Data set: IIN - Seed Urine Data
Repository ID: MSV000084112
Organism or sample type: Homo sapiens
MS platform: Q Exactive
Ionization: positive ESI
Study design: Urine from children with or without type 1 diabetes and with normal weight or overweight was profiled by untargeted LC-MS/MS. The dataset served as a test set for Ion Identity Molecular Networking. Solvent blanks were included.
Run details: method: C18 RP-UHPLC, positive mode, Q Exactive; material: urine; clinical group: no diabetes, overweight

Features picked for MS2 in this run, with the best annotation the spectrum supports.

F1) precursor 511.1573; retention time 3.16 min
425.0804:9 335.1492:3 293.1465:4 268.0773:7 267.1177:4 267.0734:100 249.0483:23[C9H10N2NaO5+] 248.0549:9[C12H10NO5+] 247.0527:3 239.1642:4 221.1524:7 192.0417:23[C11H7NNaO+] 170.0599:12[C11H8NO+] 139.0752:23[C8H11O2+] 111.0804:10[C7H11O+] 98.0212:28[C2H5NNaO2+] 95.0854:4 95.0489:3
Interpretation: The ion is C26H24N4NaO6+.

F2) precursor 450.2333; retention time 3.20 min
274.1127:9 273.1093:22 239.1639:12[C14H23O3+] 222.1569:6 221.1536:100[C14H21O2+] 203.1430:36[C14H19O+] 195.1379:19[C12H19O2+] 185.1324:18[C14H17+] 177.1637:13[C13H21+] 175.1479:10[C13H19+] 161.1325:16[C12H17+] 139.0751:7[C8H11O2+] 135.1167:23[C10H15+] 133.1011:6[C10H13+] 121.1012:7[C9H13+] 107.0854:6[C8H11+] 93.0698:6[C7H9+] 61.0400:12
Interpretation: C20H36NO10+; most likely C20H32O10 as [M+NH4]+. No structure assigned.

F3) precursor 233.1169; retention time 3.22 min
233.1170:54[precursor] 215.1069:55[C14H15O2+ (H2O lost)] 191.1065:23[C12H15O2+ (C2H2O lost)] 189.0909:62[C12H13O2+ (C2H4O lost)] 187.1114:12[C13H15O+ (CH2O2 lost)] 186.0916:8 177.0909:13[C11H13O2+ (C3H4O lost)] 173.0953:7[C12H13O+ (C2H4O2 lost)] 163.0752:9[C10H11O2+ (C4H6O lost)] 137.0596:100[C8H9O2+ (C6H8O lost)] 133.1011:16[C10H13+] 127.0753:8[C7H11O2+] 109.1011:15[C8H13+] 109.0648:13[C7H9O+] 97.0648:19[C6H9O+] 91.0543:10[C7H7+] 81.0700:19[C6H9+] 61.0400:9
Interpretation: The ion is C14H17O3+.

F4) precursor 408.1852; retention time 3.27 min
216.1306:5 215.1274:90[C11H19O4+] 197.1170:28[C11H17O3+] 195.1378:5[C12H19O2+] 179.1065:35[C11H15O2+] 169.1222:56[C10H17O2+] 153.1272:9[C10H17O+] 152.1151:5 151.1116:100[C10H15O+] 149.1324:21[C11H17+] 141.0181:5[C6H5O4+] 135.1167:13[C10H15+] 133.1010:36[C10H13+] 123.1167:6[C9H15+] 109.1011:21[C8H13+] 107.0854:15[C8H11+] 93.0698:9[C7H9+] 81.0699:8[C6H9+]
Interpretation: C17H30NO10+; most likely C17H26O10 as [M+NH4]+. No structure assigned.

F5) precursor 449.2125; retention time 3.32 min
447.3463:2 273.1087:1 273.0752:2 221.1535:1 196.1409:2 195.1377:24[C12H19O2+] 177.1272:6[C12H17O+] 159.1169:1 149.1324:3 139.0752:3 135.1166:24[C10H15+] 133.1010:2 125.0596:4[C7H9O2+] 107.0854:2 93.0698:3 85.0284:2 79.0543:2 61.0400:100
Interpretation: The ion is C19H33N2O10+. Another ion of the same compound would help confirm this.

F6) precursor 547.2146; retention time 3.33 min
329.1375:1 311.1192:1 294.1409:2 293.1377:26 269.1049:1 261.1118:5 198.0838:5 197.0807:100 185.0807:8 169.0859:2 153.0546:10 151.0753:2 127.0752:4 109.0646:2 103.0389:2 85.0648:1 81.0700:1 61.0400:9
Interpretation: No confident match or formula.

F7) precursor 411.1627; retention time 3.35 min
411.1587:11[precursor] 235.1668:38[C13H24NaO2+] 235.1309:100[C12H20NaO3+] 234.1558:12 217.1230:15[C14H17O2+] 199.0217:22[C6H8NaO6+] 198.0579:26 197.0802:13[C10H13O4+] 180.0466:15 166.0858:36 145.1015:13[C11H13+] 139.1116:17[C9H15O+] 133.1010:13[C10H13+] 126.0216:13 121.1013:8[C9H13+] 85.0285:16[C4H5O2+] 81.0701:18[C6H9+] 61.0400:20
Interpretation: C18H28NaO9+; most likely C18H28O9 as [M+Na]+. No structure assigned.

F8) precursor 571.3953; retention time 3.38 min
508.1505:1 396.2722:1 394.2551:1 354.3818:1 287.2039:8 286.2006:100[C15H28NO4+] 267.1201:1 227.1284:13[C12H19O4+] 144.1017:1 125.0961:1 123.1172:1 114.0659:1 105.0695:1 100.0753:4 97.1013:2 85.0285:42[C4H5O2+] 70.0656:1 60.0811:7[C3H10N+]
Interpretation: The ion is C30H55N2O8+. Likely class: Fatty Acyls.

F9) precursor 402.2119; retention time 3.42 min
225.1470:8 216.1026:8[C13H14NO2+] 209.1535:48[C13H21O2+] 191.1429:100[C13H19O+] 191.1065:49[C12H15O2+] 173.1324:39[C13H17+] 173.0957:7[C12H13O+] 145.1010:22[C11H13+] 135.0803:26[C9H11O+] 133.1011:37[C10H13+] 131.0854:13[C10H11+] 123.0804:9[C8H11O+] 121.1010:7[C9H13+] 109.1011:16[C8H13+] 109.0647:60[C7H9O+] 107.0855:7[C8H11+] 105.0698:9[C8H9+] 85.0284:26[C4H5O2+]
Interpretation: C19H32NO8+; most likely C19H28O8 as [M+NH4]+. No structure assigned.

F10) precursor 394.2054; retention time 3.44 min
201.1481:12[C11H21O3+] 183.1378:39[C11H19O2+] 183.0652:5[C9H11O4+] 166.1305:6 165.1273:100[C11H17O+] 147.1168:32[C11H15+] 141.0181:11[C6H5O4+] 137.1325:10[C10H17+] 137.0597:7[C8H9O2+] 123.1168:9[C9H15+] 121.1012:5[C9H13+] 119.0856:5[C9H11+] 107.0856:6[C8H11+] 105.0698:8[C8H9+] 99.0804:9[C6H11O+] 85.0285:7[C4H5O2+] 81.0700:15[C6H9+] 67.0545:4[C5H7+]
Interpretation: C17H32NO9+; most likely C17H28O9 as [M+NH4]+. No structure assigned.

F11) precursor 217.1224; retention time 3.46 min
217.1220:100[precursor] 199.1114:24[C14H15O+ (H2O lost)] 189.1270:21[C13H17O+ (CO lost)] 176.0701:26 175.1113:14[C12H15O+ (C2H2O lost)] 171.1165:65[C13H15+ (CH2O2 lost)] 158.0603:19 157.1006:31[C12H13+ (C2H4O2 lost)] 133.0646:74[C9H9O+ (C5H8O lost)] 129.0695:20[C10H9+ (C4H8O2 lost)] 125.0955:26[C8H13O+ (C6H4O lost)] 105.0697:19[C8H9+] 97.1012:20[C7H13+] 91.0542:17[C7H7+] 81.0701:14[C6H9+] 72.0811:14 61.0401:14 55.0547:19[C4H7+]
Interpretation: The ion is C14H17O2+.

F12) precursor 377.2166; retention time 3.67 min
255.1588:100[C14H23O4+] 237.1482:79 219.1377:67 209.1535:70[C13H21O2+] 201.1269:37[C14H17O+] 191.1429:47[C13H19O+] 183.1168:18[C14H15+] 173.1325:63[C13H17+] 167.1426:19[C11H19O+] 149.1322:15[C11H17+] 135.0803:28[C9H11O+] 121.0645:24[C8H9O+] 107.0855:14[C8H11+] 95.0854:32[C7H11+] 93.0699:17[C7H9+] 87.0442:14[C4H7O2+] 81.0700:32[C6H9+] 67.0546:20[C5H7+]
Interpretation: C18H33O8+; most likely C18H32O8 as [M+H]+. No structure assigned.

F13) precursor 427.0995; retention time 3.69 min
427.0992:16[precursor] 252.0709:8 251.2003:6 251.1627:7 251.1249:48 251.0676:100[C14H12NaO3+] 233.1533:8 199.0211:18[C6H8NaO6+] 197.1536:15 181.0106:7[C6H6NaO5+] 179.1432:8 169.1586:4 161.1315:5[C12H17+] 151.1480:6 105.0698:3 95.0853:10[C7H11+] 85.0284:3 81.0700:9[C6H9+]
Interpretation: C20H20NaO9+; most likely C20H20O9 as [M+Na]+. No structure assigned.
Chance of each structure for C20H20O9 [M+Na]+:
  Resveratrol-3-O-glucuronide, O=C(O)C1OC(Oc2cc(O)cc(C=Cc3ccc(O)cc3)c2)C(O)C(O)C1O, p=24%
  Resveratrol 4'-O-glucuronide, O=C(O)C1OC(Oc2ccc(C=Cc3cc(O)cc(O)c3)cc2)C(O)C(O)C1O, p=23%
  O=C(c1ccccc1)C(O)c1ccccc1OC1OC(C(=O)O)C(O)C(O)C1O, p=3%
  not listed, p=50%

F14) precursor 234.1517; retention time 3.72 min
217.1255:88[C11H21O2S+ (NH3 lost)] 157.1222:22[C9H17O2+ (C2H7NS lost)] 139.1116:100[C9H15O+ (C2H9NOS lost)] 133.1010:9[C10H13+] 129.0732:7[C7H13S+] 121.1010:32[C9H13+] 111.1167:9[C8H15+] 109.1011:11[C8H13+] 107.0854:6[C8H11+] 97.1011:19[C7H13+] 97.0648:10[C6H9O+] 95.0854:12[C7H11+] 93.0698:17[C7H9+] 83.0492:6[C5H7O+] 81.0699:26[C6H9+] 69.0701:20[C5H9+] 67.0545:10[C5H7+] 61.0110:20[C2H5S+]
Interpretation: Tentative composition C11H24NO2S+.

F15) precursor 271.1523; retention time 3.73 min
253.1428:28[C14H21O4+ (H2O lost)] 235.1325:100[C14H19O3+ (2 H2O lost)] 217.1220:63[C14H17O2+ (3 H2O lost)] 211.1076:41 210.1853:37 207.1376:63[C13H19O2+ (CH2O2 + H2O lost)] 193.1219:62[C12H17O2+ (C2H6O3 lost)] 189.1272:60[C13H17O+ (CH6O4 lost)] 171.1165:46[C13H15+] 161.1320:33[C12H17+] 147.1168:47[C11H15+] 119.0852:33[C9H11+] 109.0647:35[C7H9O+] 105.0697:35[C8H9+] 95.0854:38[C7H11+] 95.0490:43[C6H7O+] 93.0697:33[C7H9+] 81.0699:43[C6H9+]
Interpretation: The ion is C14H23O5+. Another ion of the same compound would help confirm this.

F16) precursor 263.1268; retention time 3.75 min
263.1265:51[precursor] 245.1531:44 245.1166:78[C15H17O3+ (H2O lost)] 227.1062:35[C15H15O2+ (2 H2O lost)] 217.1220:60[C14H17O2+ (CH2O2 lost)] 203.1067:100[C13H15O2+ (C2H4O2 lost)] 189.0907:23[C12H13O2+ (C3H6O2 lost)] 151.0752:27[C9H11O2+] 143.0854:23[C11H11+] 135.0803:32[C9H11O+] 121.1011:31[C9H13+] 121.0649:24[C8H9O+] 119.0853:21[C9H11+] 107.0854:32[C8H11+] 95.0856:25[C7H11+] 93.0698:24[C7H9+] 81.0700:35[C6H9+] 61.0401:29
Interpretation: The ion is C15H19O4+.

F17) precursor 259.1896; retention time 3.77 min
241.1427:31 223.1690:44[C14H23O2+ (2 H2O lost)] 205.1586:44[C14H21O+ (3 H2O lost)] 181.1222:100[C11H17O2+ (C3H10O2 lost)] 163.1485:36[C12H19+ (C2H8O4 lost)] 163.1117:41[C11H15O+ (C3H12O3 lost)] 139.1115:56[C9H15O+] 135.1167:96[C10H15+] 121.1011:99[C9H13+] 113.0960:49[C7H13O+] 107.0855:43[C8H11+] 99.0804:53[C6H11O+] 95.0855:65[C7H11+] 93.0699:59[C7H9+] 85.1013:51[C6H13+] 81.0700:65[C6H9+] 71.0857:44[C5H11+] 67.0546:38[C5H7+]
Interpretation: Tentative composition C14H27O4+.

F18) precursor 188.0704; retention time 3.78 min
188.0706:39[precursor] 174.0548:44[C10H8NO2+ (CH2 lost)] 170.0815:3 147.0637:4 147.0249:3 146.0806:4 146.0600:100[C9H8NO+ (C2H2O lost)] 145.1331:3 142.1224:2 142.0862:3 131.0856:2 128.1070:3 128.0704:4 128.0494:3 114.0549:11 100.0758:3 95.0856:2 81.0337:2
Interpretation: The ion is C11H10NO2+.

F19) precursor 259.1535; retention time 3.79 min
241.1431:27[C13H21O4+ (H2O lost)] 223.1688:17 223.1332:25[C13H19O3+ (2 H2O lost)] 205.1223:29[C13H17O2+ (3 H2O lost)] 199.1326:36[C11H19O3+ (C2H4O2 lost)] 187.1117:19[C13H15O+ (H8O4 lost)] 181.1222:100[C11H17O2+ (C2H6O3 lost)] 163.1117:38[C11H15O+ (C2H8O4 lost)] 159.1166:17[C12H15+] 145.1011:21[C11H13+] 139.1116:16[C9H15O+] 135.1167:88[C10H15+] 121.1011:34[C9H13+] 107.0855:15[C8H11+] 95.0855:25[C7H11+] 93.0698:20[C7H9+] 81.0700:24[C6H9+] 67.0545:21[C5H7+]
Interpretation: C13H23O5+; most likely C13H22O5 as [M+H]+. No structure assigned.
Chance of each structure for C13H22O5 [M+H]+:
  7-[(2R,5R)-5-(carboxymethyl)oxolan-2-yl]heptanoic acid, O=C(O)CCCCCCC1CCC(CC(=O)O)O1, p=38%
  not listed, p=62%

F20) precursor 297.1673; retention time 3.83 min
297.1652:37 279.1584:100[C16H23O4+ (H2O lost)] 261.1483:53[C16H21O3+ (2 H2O lost)] 251.1634:35[C15H23O3+ (CH2O2 lost)] 243.1382:33[C16H19O2+ (3 H2O lost)] 233.1534:71[C15H21O2+ (CH2O2 + H2O lost)] 215.1433:23[C15H19O+ (CH6O4 lost)] 197.1323:17[C15H17+] 173.1325:24[C13H17+] 147.0760:20 133.1011:28[C10H13+] 130.0499:43 129.0655:21 107.0855:23[C8H11+] 105.0699:15[C8H9+] 95.0852:16[C7H11+] 81.0700:19[C6H9+] 61.0400:84
Interpretation: The ion is C16H25O5+.

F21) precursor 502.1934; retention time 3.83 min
309.1334:8[C16H21O6+] 291.1219:9[C16H19O5+] 290.2190:6 272.2084:28 271.2053:14[C19H27O+] 254.1984:15 253.1940:9[C19H25+] 180.1017:7[C10H14NO2+] 167.0340:8[C8H7O4+] 162.1126:7[C7H16NO3+] 161.1172:12[C8H17O3+] 149.0234:24[C8H5O3+] 143.1066:100[C8H15O2+] 141.0184:10[C6H5O4+] 125.0960:62[C8H13O+] 114.0661:14 97.1012:28[C7H13+] 83.0857:10[C6H11+]
Interpretation: C22H32NO12+; most likely C22H28O12 as [M+NH4]+. No structure assigned. Likely class: Organooxygen compounds.

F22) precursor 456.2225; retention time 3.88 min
397.1521:6 281.1720:55 280.1589:7 279.1553:26 263.1635:16[C16H23O3+] 246.1559:3 245.1533:75[C16H21O2+] 245.1148:5 166.0943:3 165.0908:12[C10H13O2+] 149.0961:100[C10H13O+] 141.0181:3 139.0387:5[C7H7O3+] 137.0958:7[C9H13O+] 127.0751:10[C7H11O2+] 123.1170:6[C9H15+] 114.0663:8 81.0700:3
Interpretation: C22H34NO9+; most likely C22H30O9 as [M+NH4]+. No structure assigned. Likely class: Organooxygen compounds.

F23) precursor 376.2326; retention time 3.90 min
341.1966:22[C18H29O6+ (H2O + NH3 lost)] 323.1853:31[C18H27O5+ (2 H2O + NH3 lost)] 305.1739:62[C18H25O4+ (H9NO3 lost)] 296.1247:18 295.1893:65[C17H27O4+ (CH7NO3 lost)] 287.1632:33[C18H23O3+ (H11NO4 lost)] 277.1793:62[C17H25O3+ (CH9NO4 lost)] 269.1530:13 259.1685:91[C17H23O2+] 241.1583:24[C17H21O+] 167.1066:100[C10H15O2+] 165.0913:15[C10H13O2+] 149.0962:13[C10H13O+] 139.0751:24[C8H11O2+] 121.1012:13[C9H13+] 95.0857:16[C7H11+] 93.0699:12[C7H9+] 81.0701:14[C6H9+]
Interpretation: C18H34NO7+; most likely C18H30O7 as [M+NH4]+. No structure assigned.

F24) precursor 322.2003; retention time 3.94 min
322.2014:54[precursor] 305.1741:4 287.1644:5 263.1275:36[C15H19O4+ (C3H9N lost)] 261.1482:2 181.0859:2 179.1065:25[C11H15O2+] 161.0960:30[C11H13O+] 133.1017:2 109.1012:3 107.0853:4 105.0695:2 95.0853:5 93.0698:2 85.0284:100[C4H5O2+] 81.0698:5 60.0812:5[C3H10N+] 57.0704:2
Interpretation: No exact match. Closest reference: Benzoyl-carnitine, C[N+](C)(C)CC(CC(=O)O)OC(=O)c1ccccc1 ([M]+ 266.1387), shifted by +56.0626 (+C4H8). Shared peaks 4, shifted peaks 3. That gives C18H28NO4+. Treat the relationship as a lead only.

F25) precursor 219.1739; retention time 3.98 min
219.1743:100[precursor] 201.1637:57[C15H21+ (H2O lost)] 201.1276:16 191.1431:15[C13H19O+ (C2H4 lost)] 177.9667:35 173.1328:28[C13H17+ (C2H6O lost)] 161.1325:14[C12H17+ (C3H6O lost)] 159.1169:55[C12H15+ (C3H8O lost)] 145.1010:43[C11H13+ (C4H10O lost)] 131.0853:31[C10H11+ (C5H12O lost)] 121.0648:14[C8H9O+ (C7H14 lost)] 119.0854:26[C9H11+] 117.0697:19[C9H9+] 107.0854:23[C8H11+] 105.0698:35[C8H9+] 95.0854:21[C7H11+] 93.0699:20[C7H9+] 81.0700:17[C6H9+]
Interpretation: The ion is C15H23O+.

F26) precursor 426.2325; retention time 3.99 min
251.1626:16 215.1642:44[C12H23O3+] 214.1519:8 197.1533:11[C12H21O2+] 179.1428:44[C12H19O+] 161.1324:33[C12H17+] 155.1429:100[C10H19O+] 141.0182:8[C6H5O4+] 137.1324:74[C10H17+] 135.1166:13[C10H15+] 133.1009:11[C10H13+] 121.1013:8[C9H13+] 119.0854:9[C9H11+] 95.0855:34[C7H11+] 85.0284:14[C4H5O2+] 81.0700:35[C6H9+] 67.0545:11[C5H7+] 61.0400:22
Interpretation: C18H36NO10+; most likely C18H32O10 as [M+NH4]+. No structure assigned.

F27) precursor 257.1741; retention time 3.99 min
257.1740:71[precursor] 221.1536:100[C14H21O2+ (2 H2O lost)] 203.1431:43[C14H19O+ (3 H2O lost)] 193.1589:43[C13H21O+ (CH2O2 + H2O lost)] 185.1323:28[C14H17+ (H8O4 lost)] 175.1484:83[C13H19+ (CH6O4 lost)] 161.1322:72[C12H17+ (C2H8O4 lost)] 133.1012:36[C10H13+] 123.1166:38[C9H15+] 121.1011:32[C9H13+] 119.0853:62[C9H11+] 109.1012:30[C8H13+] 105.0699:25[C8H9+] 95.0855:64[C7H11+] 93.0699:32[C7H9+] 81.0700:88[C6H9+] 67.0544:43[C5H7+] 61.0400:83
Interpretation: The ion is C14H25O4+. Likely class: Fatty Acyls.

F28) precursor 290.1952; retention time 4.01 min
256.1618:9 255.1587:100[C14H23O4+ (H2O + NH3 lost)] 237.1482:54[C14H21O3+ (2 H2O + NH3 lost)] 229.1433:19[C12H21O4+ (C2H7NO lost)] 227.1642:13[C13H23O3+ (CH5NO2 lost)] 219.1379:26[C14H19O2+ (H9NO3 lost)] 209.1534:10[C13H21O2+ (CH7NO3 lost)] 201.1274:7[C14H17O+ (H11NO4 lost)] 201.0544:41 191.1428:14[C13H19O+ (CH9NO4 lost)] 173.1325:7[C13H17+] 167.1429:37[C11H19O+] 147.1167:8[C11H15+] 139.0754:7[C8H11O2+] 127.0752:7[C7H11O2+] 111.0803:12[C7H11O+] 95.0855:6[C7H11+] 81.0700:10[C6H9+]
Interpretation: C14H28NO5+; most likely C14H24O5 as [M+NH4]+. No structure assigned.

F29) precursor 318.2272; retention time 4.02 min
301.1829:61 247.1689:63[C16H23O2+ (H9NO3 lost)] 205.1585:29[C14H21O+] 187.1484:33[C14H19+] 163.1481:100[C12H19+] 162.0219:95 149.0961:27[C10H13O+] 133.1011:25[C10H13+] 123.1167:37[C9H15+] 122.0269:49 121.1010:53[C9H13+] 109.1010:25[C8H13+] 107.0854:48[C8H11+] 95.0854:58[C7H11+] 93.0697:66[C7H9+] 81.0700:75[C6H9+] 79.0544:29[C6H7+] 67.0545:39[C5H7+]
Interpretation: The ion is C16H32NO5+. Another ion of the same compound would help confirm this.
